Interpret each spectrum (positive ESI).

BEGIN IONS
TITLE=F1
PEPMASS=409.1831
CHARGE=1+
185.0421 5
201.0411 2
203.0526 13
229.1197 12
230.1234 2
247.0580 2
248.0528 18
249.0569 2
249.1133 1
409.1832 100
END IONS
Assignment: Assigned ions: 247.0580 C11H12NaO5+, 229.1197 C13H18NaO2+, 203.0526 C6H12NaO6+, 185.0421 C6H10NaO5+. Ion C19H30NaO8+, likely [M+Na]+ of C19H30O8; structure open. Confidence 0.97. Retention 2.0 min.

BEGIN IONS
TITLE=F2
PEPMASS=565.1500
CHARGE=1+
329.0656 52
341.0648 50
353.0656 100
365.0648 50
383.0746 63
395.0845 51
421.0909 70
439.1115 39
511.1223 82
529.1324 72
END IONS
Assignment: Unknown. Retention 2.5 min.

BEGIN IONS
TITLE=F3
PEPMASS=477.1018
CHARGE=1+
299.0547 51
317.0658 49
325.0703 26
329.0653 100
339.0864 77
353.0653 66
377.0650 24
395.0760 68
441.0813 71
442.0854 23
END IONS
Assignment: Fragment formulas: 441.0813 C22H17O10+, 339.0864 C19H15O6+, 329.0653 C17H13O7+. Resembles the [M+H-H2O]+ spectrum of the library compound (O=C1c2c(O)cc(O)cc2OC(c2ccc(O)c(OC3OC(CO)C(O)C(O)C3O)c2)C1O, m/z 449.1078); the precursor differs by +CO. 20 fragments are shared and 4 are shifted. Ion formula C22H21O12+. Treat the relationship as a lead only. Retention 2.7 min.

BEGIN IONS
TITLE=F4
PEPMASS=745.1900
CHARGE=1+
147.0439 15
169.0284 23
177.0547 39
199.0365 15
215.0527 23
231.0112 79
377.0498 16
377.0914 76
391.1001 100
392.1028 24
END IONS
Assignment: No confident match or formula. Retention 1.8 min.

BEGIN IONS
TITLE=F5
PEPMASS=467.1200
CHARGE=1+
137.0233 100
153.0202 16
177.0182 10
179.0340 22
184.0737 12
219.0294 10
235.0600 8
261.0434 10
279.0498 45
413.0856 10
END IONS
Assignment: Peaks explained: 279.0498 C13H11O7+, 219.0294 C11H7O5+, 179.0340 C9H7O4+, 137.0233 C7H5O3+. Ion C21H23O12+, likely [M+H]+ of C21H22O12; structure open. Confidence 0.98. Retention 2.4 min.

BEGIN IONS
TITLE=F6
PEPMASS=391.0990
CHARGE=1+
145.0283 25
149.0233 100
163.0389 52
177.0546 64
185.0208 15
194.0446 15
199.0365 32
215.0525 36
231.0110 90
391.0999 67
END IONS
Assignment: Fragment formulas: 231.0110 C6H8NaO8+, 177.0546 C10H9O3+, 163.0389 C9H7O3+, 149.0233 C8H5O3+. [M+Na]+ of C17H20O9: 3-O-Feruloylquinic acid, COc1cc(C=CC(=O)OC2CC(O)(C(=O)O)CC(O)C2O)ccc1O, or an isomer much like it. Likely class: Organooxygen compounds. Confidence 1.00. Retention 1.8 min.
Candidates for C17H20O9 [M+Na]+, with the chance of each: 0.36 3-O-Feruloylquinic acid, COc1cc(C=CC(=O)OC2CC(O)(C(=O)O)CC(O)C2O)ccc1O; 0.09 4-Feruloylquinic acid, COc1cc(C=CC(=O)OC2C(O)CC(O)(C(=O)O)CC2O)ccc1O; 0.04 COc1ccc(C=CC(=O)OC2C(O)CC(O)(C(=O)O)CC2O)cc1O; 0.03 COc1ccc(C=CC(=O)OC2CC(O)(C(=O)O)CC(O)C2O)cc1O; 0.48 not listed

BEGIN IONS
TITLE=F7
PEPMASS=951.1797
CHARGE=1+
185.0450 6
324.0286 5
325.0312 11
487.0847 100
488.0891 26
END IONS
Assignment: Peaks explained: 487.0847 C21H20NaO12+, 325.0312 C15H10NaO7+, 185.0450 C8H9O5+. Ion formula C42H40NaO24+; adduct and structure open. Likely class: Flavonoids. Confidence 0.98. Retention 2.6 min.

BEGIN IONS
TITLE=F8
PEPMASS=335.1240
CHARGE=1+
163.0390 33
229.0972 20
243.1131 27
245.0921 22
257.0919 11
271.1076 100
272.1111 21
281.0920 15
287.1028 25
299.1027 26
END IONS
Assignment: Main product ions: 299.1027 C16H15N2O4+, 287.1028 C15H15N2O4+, 271.1076 C15H15N2O3+, 245.0921 C13H13N2O3+, 243.1131 C14H15N2O2+, 163.0390 C9H7O3+. Ion formula C16H19N2O6+; adduct and structure open. Confidence 0.99. Retention 1.9 min.

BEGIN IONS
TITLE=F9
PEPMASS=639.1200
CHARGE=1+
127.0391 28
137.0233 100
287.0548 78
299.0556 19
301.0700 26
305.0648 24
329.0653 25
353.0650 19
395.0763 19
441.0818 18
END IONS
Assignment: Fragment formulas: 287.0548 C15H11O6+, 137.0233 C7H5O3+. Ion C27H27O18+, likely [M+H]+ of C27H26O18; structure open. Confidence 0.71. Retention 2.4 min.
Candidates for C27H26O18 [M+H]+, with the chance of each: 0.10 O=C(O)CC(=O)OCC1OC(OC2=C(c3ccc(O)c(O)c3)OC3C=C(O)C=C(O)C3C2=O)C(O)C(OC(=O)CC(=O)O)C1O (in silico); 0.05 O=C(O)CC(=O)OCC1OC(OC2=C(c3ccc(O)c(O)c3)OC3C=C(O)C=C(O)C3C2=O)C(O)C(O)C1OC(=O)CC(=O)O (in silico); 0.85 not listed

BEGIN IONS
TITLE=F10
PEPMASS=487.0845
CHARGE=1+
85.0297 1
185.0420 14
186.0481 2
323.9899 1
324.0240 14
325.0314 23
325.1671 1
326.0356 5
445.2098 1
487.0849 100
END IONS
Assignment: Peaks explained: 325.0314 C15H10NaO7+, 185.0420 C6H10NaO5+. Ion formula C21H20NaO12+; adduct and structure open. Likely class: Flavonoids. Confidence 1.00. Retention 2.6 min.

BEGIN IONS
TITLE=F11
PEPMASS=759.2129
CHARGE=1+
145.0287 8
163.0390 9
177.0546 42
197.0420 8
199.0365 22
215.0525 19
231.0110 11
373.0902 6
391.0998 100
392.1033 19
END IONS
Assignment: Main product ions: 391.0998 C17H20NaO9+, 231.0110 C6H8NaO8+, 215.0525 C7H12NaO6+, 199.0365 C10H8NaO3+, 177.0546 C10H9O3+, 163.0390 C9H7O3+. Ion formula C34H40NaO18+; adduct and structure open. Confidence 0.97. Retention 1.8 min.

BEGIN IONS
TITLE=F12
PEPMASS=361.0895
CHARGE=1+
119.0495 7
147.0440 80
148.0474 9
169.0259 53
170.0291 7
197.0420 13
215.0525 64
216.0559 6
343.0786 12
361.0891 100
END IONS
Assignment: Ion formula C16H18NaO8+; adduct and structure open. Confidence 1.00. Retention 1.6 min.

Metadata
Organism: Zea mays
Instrument: Q-Exactive
Health: healthy
Method: Q-Exactive LC-MS/MS
Project: 3D-Maize I
Accession: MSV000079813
